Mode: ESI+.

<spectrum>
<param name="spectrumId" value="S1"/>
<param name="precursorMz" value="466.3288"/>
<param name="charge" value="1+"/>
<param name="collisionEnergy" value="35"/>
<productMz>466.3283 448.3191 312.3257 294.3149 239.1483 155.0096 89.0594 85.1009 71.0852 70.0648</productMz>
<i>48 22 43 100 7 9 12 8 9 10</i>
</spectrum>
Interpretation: Ion C23H49NO6P+, likely [M+H]+ of C23H48NO6P; structure open. Likely class: Glycerophospholipids. Retention 191 s.
Peak assignments: m/z 70.0648 C4H8N+; m/z 71.0852 C5H11+; m/z 85.1009 C6H13+; m/z 155.0096 C3H8O5P+; m/z 294.3149 C20H40N+ (loss of C3H9O6P); m/z 312.3257 C20H42NO+ (loss of C3H7O5P); m/z 448.3191 C23H47NO5P+ (loss of H2O); m/z 466.3283 precursor

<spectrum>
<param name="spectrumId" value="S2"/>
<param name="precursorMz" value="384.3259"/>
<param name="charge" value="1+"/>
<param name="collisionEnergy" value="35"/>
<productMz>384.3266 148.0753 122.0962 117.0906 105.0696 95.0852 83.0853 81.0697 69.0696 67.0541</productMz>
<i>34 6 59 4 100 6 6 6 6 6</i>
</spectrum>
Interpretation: Ion C26H42NO+, likely [M+H]+ of C26H41NO; structure open. Likely class: Fatty Acyls. Retention 193 s.
Peak assignments: m/z 67.0541 C5H7+; m/z 69.0696 C5H9+; m/z 81.0697 C6H9+; m/z 83.0853 C6H11+; m/z 95.0852 C7H11+; m/z 105.0696 C8H9+; m/z 122.0962 C8H12N+; m/z 148.0753 C9H10NO+; m/z 384.3266 precursor

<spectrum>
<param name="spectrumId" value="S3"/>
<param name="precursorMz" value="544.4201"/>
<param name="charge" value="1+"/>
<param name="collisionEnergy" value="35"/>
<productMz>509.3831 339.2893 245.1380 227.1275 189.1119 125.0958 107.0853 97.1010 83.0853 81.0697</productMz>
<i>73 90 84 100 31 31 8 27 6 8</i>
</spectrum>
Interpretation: Composition C30H58NO7+; not identified further. Likely class: Glycerolipids. Retention 189 s.
Peak assignments: m/z 81.0697 C6H9+; m/z 83.0853 C6H11+; m/z 97.1010 C7H13+; m/z 107.0853 C8H11+; m/z 125.0958 C8H13O+; m/z 189.1119 C9H17O4+; m/z 227.1275 C12H19O4+; m/z 245.1380 C12H21O5+; m/z 339.2893 C21H39O3+; m/z 509.3831 C30H53O6+ (loss of H2O + NH3)

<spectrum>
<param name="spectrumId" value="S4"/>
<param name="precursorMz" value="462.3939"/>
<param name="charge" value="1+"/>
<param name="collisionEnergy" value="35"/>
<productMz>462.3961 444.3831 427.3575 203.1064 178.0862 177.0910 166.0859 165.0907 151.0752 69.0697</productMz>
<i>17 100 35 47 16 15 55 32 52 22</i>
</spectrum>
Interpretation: Ion formula probably C29H52NO3+. Retention 189 s.
Peak assignments: m/z 69.0697 C5H9+; m/z 151.0752 C9H11O2+; m/z 165.0907 C10H13O2+; m/z 166.0859 C9H12NO2+; m/z 177.0910 C11H13O2+; m/z 178.0862 C10H12NO2+; m/z 203.1064 C13H15O2+; m/z 427.3575 C29H47O2+ (loss of H2O + NH3); m/z 444.3831 C29H50NO2+ (loss of H2O); m/z 462.3961 precursor

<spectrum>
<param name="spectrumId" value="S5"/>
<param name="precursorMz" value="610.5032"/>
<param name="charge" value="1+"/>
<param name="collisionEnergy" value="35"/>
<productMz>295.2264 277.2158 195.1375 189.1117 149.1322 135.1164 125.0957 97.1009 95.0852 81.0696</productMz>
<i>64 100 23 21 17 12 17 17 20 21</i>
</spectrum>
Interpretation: Ion C36H68NO6+, likely [M+NH4]+ of C36H64O6; structure open. Retention 216 s.
Peak assignments: m/z 81.0696 C6H9+; m/z 95.0852 C7H11+; m/z 97.1009 C7H13+; m/z 125.0957 C8H13O+; m/z 135.1164 C10H15+; m/z 149.1322 C11H17+; m/z 189.1117 C9H17O4+; m/z 195.1375 C12H19O2+; m/z 277.2158 C18H29O2+; m/z 295.2264 C18H31O3+

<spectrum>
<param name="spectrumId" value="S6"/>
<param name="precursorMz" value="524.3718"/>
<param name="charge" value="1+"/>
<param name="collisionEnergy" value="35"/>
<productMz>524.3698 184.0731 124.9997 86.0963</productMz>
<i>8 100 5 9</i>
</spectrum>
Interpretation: Composition C26H55NO7P+; not identified further. Likely class: Glycerophospholipids. Retention 162 s.
Peak assignments: m/z 86.0963 C5H12N+; m/z 124.9997 C2H6O4P+; m/z 184.0731 C5H15NO4P+; m/z 524.3698 precursor

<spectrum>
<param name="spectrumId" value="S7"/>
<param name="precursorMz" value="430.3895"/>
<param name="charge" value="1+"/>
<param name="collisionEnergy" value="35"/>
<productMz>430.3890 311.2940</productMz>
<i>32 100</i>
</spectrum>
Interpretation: Composition C25H52NO4+; not identified further. Likely class: Fatty Acyls. Retention 174 s.
Ranked candidates for C25H52NO4 [M]+: bis(2-hydroxyethyl)-methyl-(2-octadecanoyloxyethyl)azanium, CCCCCCCCCCCCCCCCCC(=O)OCC[N+](C)(CCO)CCO: 0.36; something else: 0.64
Peak assignments: m/z 311.2940 C20H39O2+ (loss of C5H13NO2); m/z 430.3890 precursor

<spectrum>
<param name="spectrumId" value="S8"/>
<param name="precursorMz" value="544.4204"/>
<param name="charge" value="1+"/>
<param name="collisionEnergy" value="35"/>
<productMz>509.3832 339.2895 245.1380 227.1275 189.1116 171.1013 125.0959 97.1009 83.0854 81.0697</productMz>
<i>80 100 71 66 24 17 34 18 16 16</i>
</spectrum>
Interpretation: Composition C30H58NO7+; not identified further. Likely class: Glycerolipids. Retention 186 s.
Peak assignments: m/z 81.0697 C6H9+; m/z 83.0854 C6H11+; m/z 97.1009 C7H13+; m/z 125.0959 C8H13O+; m/z 171.1013 C9H15O3+; m/z 189.1116 C9H17O4+; m/z 227.1275 C12H19O4+; m/z 245.1380 C12H21O5+; m/z 339.2895 C21H39O3+; m/z 509.3832 C30H53O6+ (loss of H2O + NH3)

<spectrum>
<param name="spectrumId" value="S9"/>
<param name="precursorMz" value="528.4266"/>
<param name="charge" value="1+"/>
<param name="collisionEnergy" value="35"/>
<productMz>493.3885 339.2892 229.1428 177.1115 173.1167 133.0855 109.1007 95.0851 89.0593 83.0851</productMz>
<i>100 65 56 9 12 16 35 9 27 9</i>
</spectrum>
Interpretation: Ion C30H58NO6+, likely [M+NH4]+ of C30H54O6; structure open. Likely class: Glycerolipids. Retention 209 s.
Peak assignments: m/z 83.0851 C6H11+; m/z 95.0851 C7H11+; m/z 109.1007 C8H13+; m/z 173.1167 C9H17O3+; m/z 229.1428 C12H21O4+; m/z 339.2892 C21H39O3+ (loss of C9H19NO3); m/z 493.3885 C30H53O5+ (loss of H2O + NH3)

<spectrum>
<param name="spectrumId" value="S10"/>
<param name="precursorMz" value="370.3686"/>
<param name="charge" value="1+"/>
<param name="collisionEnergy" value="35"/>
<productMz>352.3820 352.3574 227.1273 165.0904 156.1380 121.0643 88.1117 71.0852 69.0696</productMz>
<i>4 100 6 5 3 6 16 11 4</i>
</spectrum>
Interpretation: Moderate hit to 3-hydroxyoctadecanoyl amylamine, CCCCCCCCCCCCCCCC(O)CC(=O)NCCCCC; C23H47NO2 as [M+H]+. The formula is firmer than the structure. Branching and double-bond position are not determined by this spectrum. Retention 154 s.
Peak assignments: m/z 69.0696 C5H9+; m/z 71.0852 C5H11+; m/z 88.1117 C5H14N+; m/z 156.1380 C9H18NO+; m/z 352.3574 C23H46NO+ (loss of H2O)

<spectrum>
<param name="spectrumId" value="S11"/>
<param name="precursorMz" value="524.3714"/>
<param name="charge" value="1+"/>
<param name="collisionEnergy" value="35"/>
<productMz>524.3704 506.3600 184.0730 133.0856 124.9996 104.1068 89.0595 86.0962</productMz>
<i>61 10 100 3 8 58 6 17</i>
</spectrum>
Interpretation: [M+H]+ of LPC 18:0, C26H54NO7P (rule-based lipid annotation). Retention 174 s.
Peak assignments: m/z 86.0962 C5H12N+; m/z 104.1068 C5H14NO+; m/z 124.9996 C2H6O4P+; m/z 184.0730 C5H15NO4P+; m/z 506.3600 C26H53NO6P+ (loss of H2O); m/z 524.3704 precursor

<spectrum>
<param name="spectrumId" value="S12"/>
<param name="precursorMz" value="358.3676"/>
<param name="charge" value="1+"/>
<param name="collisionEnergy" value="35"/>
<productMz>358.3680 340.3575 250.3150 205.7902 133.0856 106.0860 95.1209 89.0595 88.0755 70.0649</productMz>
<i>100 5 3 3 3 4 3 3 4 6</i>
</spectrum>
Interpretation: Composition C22H48NO2+; not identified further. Retention 167 s.
Peak assignments: m/z 70.0649 C4H8N+; m/z 88.0755 C4H10NO+; m/z 106.0860 C4H12NO2+; m/z 340.3575 C22H46NO+ (loss of H2O); m/z 358.3680 precursor

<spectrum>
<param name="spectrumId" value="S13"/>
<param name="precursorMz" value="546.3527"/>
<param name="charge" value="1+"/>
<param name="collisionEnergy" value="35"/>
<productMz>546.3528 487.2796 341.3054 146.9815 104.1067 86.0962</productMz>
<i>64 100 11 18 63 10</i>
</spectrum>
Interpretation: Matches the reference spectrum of LPC 18:0: C26H54NO7P, ion [M+Na]+. Compound class: lysophosphatidylcholine. Retention 170 s.
Peak assignments: m/z 86.0962 C5H12N+; m/z 104.1067 C5H14NO+; m/z 146.9815 C2H5NaO4P+; m/z 341.3054 C21H41O3+; m/z 487.2796 C23H45NaO7P+ (loss of C3H9N); m/z 546.3528 precursor

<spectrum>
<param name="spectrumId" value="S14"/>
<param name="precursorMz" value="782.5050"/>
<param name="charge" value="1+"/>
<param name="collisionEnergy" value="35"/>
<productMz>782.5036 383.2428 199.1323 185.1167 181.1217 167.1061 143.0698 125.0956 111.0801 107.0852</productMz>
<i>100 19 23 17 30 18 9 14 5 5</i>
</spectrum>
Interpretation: C42H68O12, [M+NH4]+: Dinactin or an isomer (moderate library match). CCC1CC2CCC(O2)C(C)C(=O)OC(C)CC2CCC(O2)C(C)C(=O)OC(CC)CC2CCC(O2)C(C)C(=O)OC(C)CC2CCC(O2)C(C)C(=O)O1. Belongs to Phenylpropanoids and polyketides > Macrolides and analogues. Retention 160 s.
Peak assignments: m/z 111.0801 C7H11O+; m/z 125.0956 C8H13O+; m/z 143.0698 C7H11O3+; m/z 167.1061 C10H15O2+; m/z 181.1217 C11H17O2+; m/z 185.1167 C10H17O3+; m/z 199.1323 C11H19O3+; m/z 383.2428 C21H35O6+; m/z 782.5036 precursor

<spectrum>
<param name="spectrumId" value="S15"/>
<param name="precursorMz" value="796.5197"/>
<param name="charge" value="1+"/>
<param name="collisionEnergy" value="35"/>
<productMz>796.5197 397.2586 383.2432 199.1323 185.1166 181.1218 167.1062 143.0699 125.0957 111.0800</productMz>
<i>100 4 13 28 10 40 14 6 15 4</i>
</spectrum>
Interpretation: Neutral formula C43H70O12 ([M+NH4]+); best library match Trinactin, SMILES C1(C)C(=O)OC(C)CC2CCC(O2)C(C)C(=O)OC(CC)CC2CCC(O2)C(C)C(=O)OC(CC)CC2CCC(O2)C(C)C(=O)OC(CC)CC2CCC1O2. Belongs to Phenylpropanoids and polyketides / Macrolides and analogues. Retention 168 s.
Peak assignments: m/z 111.0800 C7H11O+; m/z 125.0957 C8H13O+; m/z 143.0699 C7H11O3+; m/z 167.1062 C10H15O2+; m/z 181.1218 C11H17O2+; m/z 185.1166 C10H17O3+; m/z 199.1323 C11H19O3+; m/z 383.2432 C21H35O6+; m/z 397.2586 C22H37O6+; m/z 796.5197 precursor

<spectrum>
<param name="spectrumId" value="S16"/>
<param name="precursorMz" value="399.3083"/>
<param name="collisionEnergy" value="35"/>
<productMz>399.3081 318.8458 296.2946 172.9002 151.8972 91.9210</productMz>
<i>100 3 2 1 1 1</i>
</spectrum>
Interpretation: No confident match or formula. Retention 230 s.

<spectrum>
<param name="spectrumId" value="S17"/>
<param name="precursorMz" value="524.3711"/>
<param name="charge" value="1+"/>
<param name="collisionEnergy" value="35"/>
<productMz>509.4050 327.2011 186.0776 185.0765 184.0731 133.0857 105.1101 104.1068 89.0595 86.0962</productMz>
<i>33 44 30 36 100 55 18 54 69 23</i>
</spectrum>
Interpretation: Lipid: LPC 18:0 (C26H54NO7P, [M+H]+). Retention 165 s.
Peak assignments: m/z 86.0962 C5H12N+; m/z 104.1068 C5H14NO+; m/z 184.0731 C5H15NO4P+

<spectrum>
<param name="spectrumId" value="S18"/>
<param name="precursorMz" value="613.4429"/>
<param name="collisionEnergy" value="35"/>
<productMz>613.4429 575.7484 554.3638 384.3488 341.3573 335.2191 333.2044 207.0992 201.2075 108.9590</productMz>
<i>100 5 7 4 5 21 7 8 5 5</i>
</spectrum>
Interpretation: No annotation. Retention 231 s.

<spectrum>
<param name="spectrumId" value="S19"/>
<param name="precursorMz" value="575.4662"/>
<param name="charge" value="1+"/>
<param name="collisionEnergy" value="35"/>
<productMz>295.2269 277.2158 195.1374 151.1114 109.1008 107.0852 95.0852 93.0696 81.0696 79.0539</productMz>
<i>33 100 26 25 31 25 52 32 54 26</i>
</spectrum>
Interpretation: Ion formula probably C36H63O5+. Retention 226 s.
Peak assignments: m/z 79.0539 C6H7+; m/z 81.0696 C6H9+; m/z 93.0696 C7H9+; m/z 95.0852 C7H11+; m/z 107.0852 C8H11+; m/z 109.1008 C8H13+; m/z 151.1114 C10H15O+; m/z 195.1374 C12H19O2+; m/z 277.2158 C18H29O2+; m/z 295.2269 C18H31O3+

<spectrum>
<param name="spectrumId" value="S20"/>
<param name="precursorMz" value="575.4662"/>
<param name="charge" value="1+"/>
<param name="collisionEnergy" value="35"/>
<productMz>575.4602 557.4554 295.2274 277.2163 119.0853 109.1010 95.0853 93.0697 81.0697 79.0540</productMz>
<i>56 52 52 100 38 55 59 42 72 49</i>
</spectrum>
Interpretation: Ion formula probably C36H63O5+. Retention 153 s.
Peak assignments: m/z 79.0540 C6H7+; m/z 81.0697 C6H9+; m/z 93.0697 C7H9+; m/z 95.0853 C7H11+; m/z 109.1010 C8H13+; m/z 119.0853 C9H11+; m/z 277.2163 C18H29O2+; m/z 557.4554 C36H61O4+ (loss of H2O); m/z 575.4602 precursor

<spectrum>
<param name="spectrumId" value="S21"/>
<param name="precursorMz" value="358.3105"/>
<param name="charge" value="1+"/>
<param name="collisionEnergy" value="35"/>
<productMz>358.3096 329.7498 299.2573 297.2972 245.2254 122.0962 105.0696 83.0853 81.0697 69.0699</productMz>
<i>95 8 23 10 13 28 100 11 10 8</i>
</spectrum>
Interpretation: Ion C24H40NO+, likely [M+H]+ of C24H39NO; structure open. Retention 193 s.
Peak assignments: m/z 69.0699 C5H9+; m/z 81.0697 C6H9+; m/z 83.0853 C6H11+; m/z 105.0696 C8H9+; m/z 122.0962 C8H12N+; m/z 245.2254 C18H29+ (loss of C6H11NO); m/z 358.3096 precursor

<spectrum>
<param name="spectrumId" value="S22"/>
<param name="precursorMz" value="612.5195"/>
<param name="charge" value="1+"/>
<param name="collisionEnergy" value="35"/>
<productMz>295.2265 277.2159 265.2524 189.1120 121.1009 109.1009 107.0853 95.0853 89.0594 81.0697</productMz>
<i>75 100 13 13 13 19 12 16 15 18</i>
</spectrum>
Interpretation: Ion C36H70NO6+, likely [M+NH4]+ of C36H66O6; structure open. Retention 243 s.
Peak assignments: m/z 81.0697 C6H9+; m/z 95.0853 C7H11+; m/z 107.0853 C8H11+; m/z 109.1009 C8H13+; m/z 121.1009 C9H13+; m/z 189.1120 C9H17O4+; m/z 265.2524 C18H33O+; m/z 277.2159 C18H29O2+; m/z 295.2265 C18H31O3+

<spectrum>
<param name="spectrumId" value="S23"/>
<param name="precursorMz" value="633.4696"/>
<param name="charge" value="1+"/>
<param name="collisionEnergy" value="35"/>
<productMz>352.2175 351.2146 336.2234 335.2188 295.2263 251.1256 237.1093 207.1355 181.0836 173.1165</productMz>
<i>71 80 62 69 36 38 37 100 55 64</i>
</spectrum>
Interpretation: Composition C36H66NaO7+; not identified further. This ion alone may not settle the call. Retention 227 s.
Peak assignments: m/z 173.1165 C9H17O3+; m/z 181.0836 C8H14NaO3+; m/z 207.1355 C11H20NaO2+; m/z 237.1093 C11H18NaO4+; m/z 251.1256 C12H20NaO4+; m/z 295.2263 C18H31O3+; m/z 335.2188 C18H32NaO4+

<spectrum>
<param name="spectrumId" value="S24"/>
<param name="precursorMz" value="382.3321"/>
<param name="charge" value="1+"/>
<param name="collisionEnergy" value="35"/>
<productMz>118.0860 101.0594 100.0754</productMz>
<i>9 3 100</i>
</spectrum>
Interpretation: Lipid FA 18:1 amide of valine (C23H43NO3, [M+H]+); chains and positions are not fixed. Retention 176 s.
Peak assignments: m/z 100.0754 C5H10NO+; m/z 118.0860 C5H12NO2+

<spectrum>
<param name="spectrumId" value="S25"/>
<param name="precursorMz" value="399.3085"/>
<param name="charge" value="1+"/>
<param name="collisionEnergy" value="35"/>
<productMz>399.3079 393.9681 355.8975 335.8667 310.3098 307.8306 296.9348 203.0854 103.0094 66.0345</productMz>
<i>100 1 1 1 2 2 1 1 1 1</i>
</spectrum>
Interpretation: No confident match or formula. Retention 190 s.

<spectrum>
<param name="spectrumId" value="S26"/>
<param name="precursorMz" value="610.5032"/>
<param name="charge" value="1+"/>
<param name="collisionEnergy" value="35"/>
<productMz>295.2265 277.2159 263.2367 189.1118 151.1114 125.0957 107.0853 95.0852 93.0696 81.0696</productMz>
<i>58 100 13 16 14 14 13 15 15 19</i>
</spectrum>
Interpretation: Ion C36H68NO6+, likely [M+NH4]+ of C36H64O6; structure open. Retention 212 s.
Peak assignments: m/z 81.0696 C6H9+; m/z 93.0696 C7H9+; m/z 95.0852 C7H11+; m/z 107.0853 C8H11+; m/z 125.0957 C8H13O+; m/z 151.1114 C10H15O+; m/z 189.1118 C9H17O4+; m/z 263.2367 C18H31O+; m/z 277.2159 C18H29O2+; m/z 295.2265 C18H31O3+

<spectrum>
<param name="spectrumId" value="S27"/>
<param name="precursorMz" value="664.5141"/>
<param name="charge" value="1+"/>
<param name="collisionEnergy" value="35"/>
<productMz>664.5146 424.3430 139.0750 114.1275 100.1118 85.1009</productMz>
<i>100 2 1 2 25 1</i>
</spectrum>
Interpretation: Composition C39H70NO7+; not identified further. Likely class: Macrolides and analogues. Retention 166 s.
Peak assignments: m/z 85.1009 C6H13+; m/z 100.1118 C6H14N+; m/z 114.1275 C7H16N+; m/z 139.0750 C8H11O2+; m/z 424.3430 C25H46NO4+; m/z 664.5146 precursor

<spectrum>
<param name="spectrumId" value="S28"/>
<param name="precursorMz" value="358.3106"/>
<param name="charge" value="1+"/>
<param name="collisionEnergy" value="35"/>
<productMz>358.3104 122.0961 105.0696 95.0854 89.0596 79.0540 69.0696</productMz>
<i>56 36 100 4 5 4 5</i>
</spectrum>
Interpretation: Ion C24H40NO+, likely [M+H]+ of C24H39NO; structure open. Retention 186 s.
Peak assignments: m/z 69.0696 C5H9+; m/z 105.0696 C8H9+; m/z 122.0961 C8H12N+; m/z 358.3104 precursor

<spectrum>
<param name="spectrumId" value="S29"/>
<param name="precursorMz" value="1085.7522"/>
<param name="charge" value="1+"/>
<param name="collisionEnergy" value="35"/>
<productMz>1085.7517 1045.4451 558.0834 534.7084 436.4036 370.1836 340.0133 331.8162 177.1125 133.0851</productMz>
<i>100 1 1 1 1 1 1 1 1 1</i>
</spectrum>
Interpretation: No confident match or formula. Retention 226 s.

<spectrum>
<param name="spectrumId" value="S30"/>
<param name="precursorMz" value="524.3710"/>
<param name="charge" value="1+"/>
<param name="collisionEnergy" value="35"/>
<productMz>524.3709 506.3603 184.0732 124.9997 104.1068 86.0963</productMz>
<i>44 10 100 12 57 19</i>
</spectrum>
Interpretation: Lipid: LPC 18:0 (C26H54NO7P, [M+H]+). Retention 170 s.
Peak assignments: m/z 86.0963 C5H12N+; m/z 104.1068 C5H14NO+; m/z 124.9997 C2H6O4P+; m/z 184.0732 C5H15NO4P+; m/z 506.3603 C26H53NO6P+ (loss of H2O); m/z 524.3709 precursor

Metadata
Mass spectrometer: Obitrap ID-X Tribrid
Study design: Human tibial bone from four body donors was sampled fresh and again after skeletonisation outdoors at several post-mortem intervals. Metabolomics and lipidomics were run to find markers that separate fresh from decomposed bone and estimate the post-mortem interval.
This injection: method: reversed-phase C18, positive ESI, lipidomics; run type: pooled QC; material: Bone
Dataset: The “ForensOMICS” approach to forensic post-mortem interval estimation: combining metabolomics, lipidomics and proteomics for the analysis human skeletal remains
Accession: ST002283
